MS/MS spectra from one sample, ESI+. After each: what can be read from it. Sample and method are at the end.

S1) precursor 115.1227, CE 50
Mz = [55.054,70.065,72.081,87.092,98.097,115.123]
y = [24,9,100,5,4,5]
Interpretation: Ion C6H15N2+, likely [M+H]+ of C6H14N2; structure open. tR 9.8 min.
Assigned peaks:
- 55.054: C4H7+
- 70.065: C4H8N+
- 72.081: C4H10N+
- 87.092: C4H11N2+
- 98.097: C6H12N+
- 115.123: precursor
Structure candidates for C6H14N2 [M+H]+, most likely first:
- 2,4,5-trimethylimidazolidine, CC1NC(C)C(C)N1 (0.05)
- 2-methyl-1,3-diazepane, CC1NCCCCN1 (0.04)
- N'-ethenylbutane-1,4-diamine, C=CNCCCCN (0.04)
- 2-(aziridin-1-yl)-2-methylpropan-1-amine, CC(C)(CN)N1CC1 (0.03)
- none of these (0.84)

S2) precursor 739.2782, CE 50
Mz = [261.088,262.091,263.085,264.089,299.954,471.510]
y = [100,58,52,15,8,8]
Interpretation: No confident match or formula. tR 9.8 min.

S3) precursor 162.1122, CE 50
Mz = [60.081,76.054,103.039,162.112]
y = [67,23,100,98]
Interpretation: Ion formula C7H16NO3+; adduct and structure open. tR 9.9 min.
Assigned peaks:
- 60.081: C3H10N+
- 103.039: C4H7O3+
- 162.112: precursor

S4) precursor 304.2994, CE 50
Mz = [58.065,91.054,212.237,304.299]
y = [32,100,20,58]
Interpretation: Ion formula C21H38N+; adduct and structure open. Class: Benzene and substituted derivatives. tR 9.8 min.
Assigned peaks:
- 58.065: C3H8N+
- 91.054: C7H7+
- 212.237: C14H30N+
- 304.299: precursor

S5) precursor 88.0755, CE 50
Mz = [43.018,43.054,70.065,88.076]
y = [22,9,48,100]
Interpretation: Ion formula C4H10NO+; adduct and structure open. Possibly formed in the source. tR 9.8 min.
Assigned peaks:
- 43.018: C2H3O+
- 43.054: C3H7+
- 70.065: C4H8N+
- 88.076: precursor

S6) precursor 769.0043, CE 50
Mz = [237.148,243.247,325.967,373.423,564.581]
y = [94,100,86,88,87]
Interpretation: No annotation. tR 9.8 min.

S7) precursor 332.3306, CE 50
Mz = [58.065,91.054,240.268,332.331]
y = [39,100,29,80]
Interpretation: Ion formula C23H42N+; adduct and structure open. Class: Benzene and substituted derivatives. tR 9.8 min.
Assigned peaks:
- 58.065: C3H8N+
- 91.054: C7H7+
- 240.268: C16H34N+
- 332.331: precursor

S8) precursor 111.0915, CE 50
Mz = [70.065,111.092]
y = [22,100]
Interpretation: Ion formula C6H11N2+; adduct and structure open. tR 9.8 min.
Assigned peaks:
- 70.065: C4H8N+
- 111.092: precursor

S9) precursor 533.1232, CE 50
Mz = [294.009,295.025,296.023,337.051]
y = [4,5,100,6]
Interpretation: No confident match or formula. tR 9.8 min.

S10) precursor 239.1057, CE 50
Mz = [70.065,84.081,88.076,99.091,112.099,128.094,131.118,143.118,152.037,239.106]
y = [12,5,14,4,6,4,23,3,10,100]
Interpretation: [M+H]+ of 4-(2-Hydroxyethyl)-1-piperazineethanesulfonic acid (C8H18N2O4S); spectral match. O=S(=O)([O-])CCN1CC[NH+](CCO)CC1. Class: Diazinanes. tR 9.8 min.
Assigned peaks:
- 70.065: C4H8N+
- 84.081: C5H10N+
- 88.076: C4H10NO+
- 99.091: C5H11N2+
- 131.118: C6H15N2O+
- 143.118: C7H15N2O+
- 152.037: C4H10NO3S+
- 239.106: precursor

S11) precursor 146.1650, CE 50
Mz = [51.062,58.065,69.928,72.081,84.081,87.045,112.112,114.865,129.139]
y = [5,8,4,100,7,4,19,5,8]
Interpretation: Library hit: spermidine; C7H19N3; [M+H]+; NCCCCNCCCN. Class: Organic nitrogen compounds / Organonitrogen compounds. tR 9.8 min.
Assigned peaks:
- 58.065: C3H8N+
- 72.081: C4H10N+ (piece *CCCCN)
- 129.139: C7H17N2+

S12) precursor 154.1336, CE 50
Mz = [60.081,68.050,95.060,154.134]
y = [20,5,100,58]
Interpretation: Ion formula C8H16N3+; adduct and structure open. Possibly formed in the source. tR 9.9 min.
Assigned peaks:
- 60.081: C3H10N+
- 68.050: C4H6N+
- 95.060: C5H7N2+
- 154.134: precursor

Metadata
MS platform: Thermo Orbitrap Exploris 240
Run type: pooled QC
Sample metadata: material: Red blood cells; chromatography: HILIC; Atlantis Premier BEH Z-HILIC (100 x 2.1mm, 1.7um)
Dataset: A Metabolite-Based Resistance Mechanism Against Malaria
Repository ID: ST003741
